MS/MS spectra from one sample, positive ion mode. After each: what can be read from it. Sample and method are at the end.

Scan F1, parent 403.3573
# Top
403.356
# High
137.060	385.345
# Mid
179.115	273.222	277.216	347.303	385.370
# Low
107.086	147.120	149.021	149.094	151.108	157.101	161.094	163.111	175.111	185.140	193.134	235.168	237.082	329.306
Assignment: Composition C27H47O2+; not identified further. Retention time: 4.0 min.
Annotated peaks: 107.086: C8H11+; 137.060: C8H9O2+; 157.101: C12H13+; 163.111: C11H15O+; 175.111: C12H15O+; 235.168: C15H23O2+; 273.222: C19H29O+; 277.216: C18H29O2+; 385.345: C27H45O+ loss of H2O; 403.356: precursor
Ranked candidates for C27H46O2 [M+H]+: 20S-Hydroxycholesterol, CC(C)CCCC(C)(O)C1CCC2C3CC=C4CC(O)CCC4(C)C3CCC21C: 22%; CC(C)CCCC(C)C1CC(O)C2C3=C(CCC12C)C1(C)CCC(O)CC1CC3: 11%; 5Alpha-Cholestan-3Beta-Ol-6-One, CC(C)CCCC(C)C1CCC2C3CC(=O)C4CC(O)CCC4(C)C3CCC12C: 10%; none of these: 57%

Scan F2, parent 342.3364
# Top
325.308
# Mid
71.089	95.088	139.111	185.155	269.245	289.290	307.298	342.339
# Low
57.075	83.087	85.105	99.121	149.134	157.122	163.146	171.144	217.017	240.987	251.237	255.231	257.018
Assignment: Composition C21H44NO2+; not identified further. Retention time: 4.1 min.
Annotated peaks: 139.111: C9H15O+; 157.122: C9H17O2+; 255.231: C16H31O2+ loss of C5H13N; 289.290: C21H37+ loss of 2 H2O + NH3; 307.298: C21H39O+ loss of H2O + NH3; 325.308: C21H41O2+ loss of NH3; 342.339: precursor

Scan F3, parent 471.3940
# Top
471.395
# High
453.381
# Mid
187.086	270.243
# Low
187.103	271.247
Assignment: Ion formula probably C30H51N2O2+. Retention time: 4.6 min.
Annotated peaks: 187.086: C11H11N2O+; 270.243: C16H32NO2+; 453.381: C30H49N2O+ loss of H2O; 471.395: precursor

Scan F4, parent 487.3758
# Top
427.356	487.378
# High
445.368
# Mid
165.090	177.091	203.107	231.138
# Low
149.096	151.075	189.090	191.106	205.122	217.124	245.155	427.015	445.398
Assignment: Composition C31H51O4+; not identified further. Likely class: Prenol lipids. Retention time: 4.8 min.
Annotated peaks: 149.096: C10H13O+; 151.075: C9H11O2+; 165.090: C10H13O2+; 177.091: C11H13O2+; 189.090: C12H13O2+; 191.106: C12H15O2+; 203.107: C13H15O2+; 205.122: C13H17O2+; 231.138: C15H19O2+; 245.155: C16H21O2+; 427.356: C29H47O2+ loss of C2H4O2; 445.368: C29H49O3+ loss of C2H2O; 487.378: precursor

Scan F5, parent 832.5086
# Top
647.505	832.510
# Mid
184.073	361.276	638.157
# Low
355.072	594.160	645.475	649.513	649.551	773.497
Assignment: Level 3: PS 40:8 | C46H74NO10P | [M+H]+. Only the total of carbons and double bonds is known. Retention time: 5.2 min.
Annotated peaks: 355.072: C19H16O5P+; 361.276: C23H37O3+; 832.510: precursor

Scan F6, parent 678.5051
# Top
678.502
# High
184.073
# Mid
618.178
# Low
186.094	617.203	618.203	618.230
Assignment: Fragments are those of a phosphatidylcholine. Mass fits PC 28:0, C36H72NO8P, as [M+H]+. Retention time: 5.2 min.
Annotated peaks: 184.073: C5H15NO4P+; 678.502: precursor

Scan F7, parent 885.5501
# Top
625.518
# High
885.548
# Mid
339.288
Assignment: Ion C47H82O13P+, likely [M+H]+ of C47H81O13P; structure open. Retention time: 5.4 min.
Annotated peaks: 339.288: C21H39O3+; 885.548: precursor

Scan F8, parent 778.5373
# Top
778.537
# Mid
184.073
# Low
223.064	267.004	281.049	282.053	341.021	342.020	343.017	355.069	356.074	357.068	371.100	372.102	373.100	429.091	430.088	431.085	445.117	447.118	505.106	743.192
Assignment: phosphatidylcholine; PC 36:6; C44H76NO8P; [M+H]+. Retention time: 5.5 min.
Annotated peaks: 184.073: C5H15NO4P+; 267.004: C11H8O6P+; 282.053: C12H13NO5P+; 778.537: precursor

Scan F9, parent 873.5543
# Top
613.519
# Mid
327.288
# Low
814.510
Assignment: Ion C46H82O13P+, likely [M+H]+ of C46H81O13P; structure open. Retention time: 5.6 min.
Annotated peaks: 327.288: C20H39O3+; 613.519: C40H69O4+

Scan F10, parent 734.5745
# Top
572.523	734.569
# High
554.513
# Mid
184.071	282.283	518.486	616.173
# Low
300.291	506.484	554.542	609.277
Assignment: C40H80NO10+ fits the precursor and fragments; [M+H]+ of C40H79NO10. Structure not assigned. Retention time: 5.7 min.
Annotated peaks: 300.291: C18H38NO2+; 554.513: C34H68NO4+; 572.523: C34H70NO5+

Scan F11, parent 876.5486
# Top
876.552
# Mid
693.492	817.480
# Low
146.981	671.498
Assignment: Ion C50H80NNaO8P+, likely [M+Na]+ of C50H80NO8P; structure open. Likely class: Glycerophospholipids. Retention time: 5.7 min.
Annotated peaks: 146.981: C2H5NaO4P+; 693.492: C47H65O4+; 817.480: C47H71NaO8P+ loss of C3H9N; 876.552: precursor

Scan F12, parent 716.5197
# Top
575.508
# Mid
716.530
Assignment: PE 34:2, C39H74NO8P, [M+H]+; phosphatidylethanolamine by its class-specific fragments. Retention time: 6.2 min.
Annotated peaks: 575.508: C37H67O4+; 716.530: precursor

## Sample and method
Source given for the study: Homo sapiens/Rattus norvegicus
Method: QTOF positive mode
Study: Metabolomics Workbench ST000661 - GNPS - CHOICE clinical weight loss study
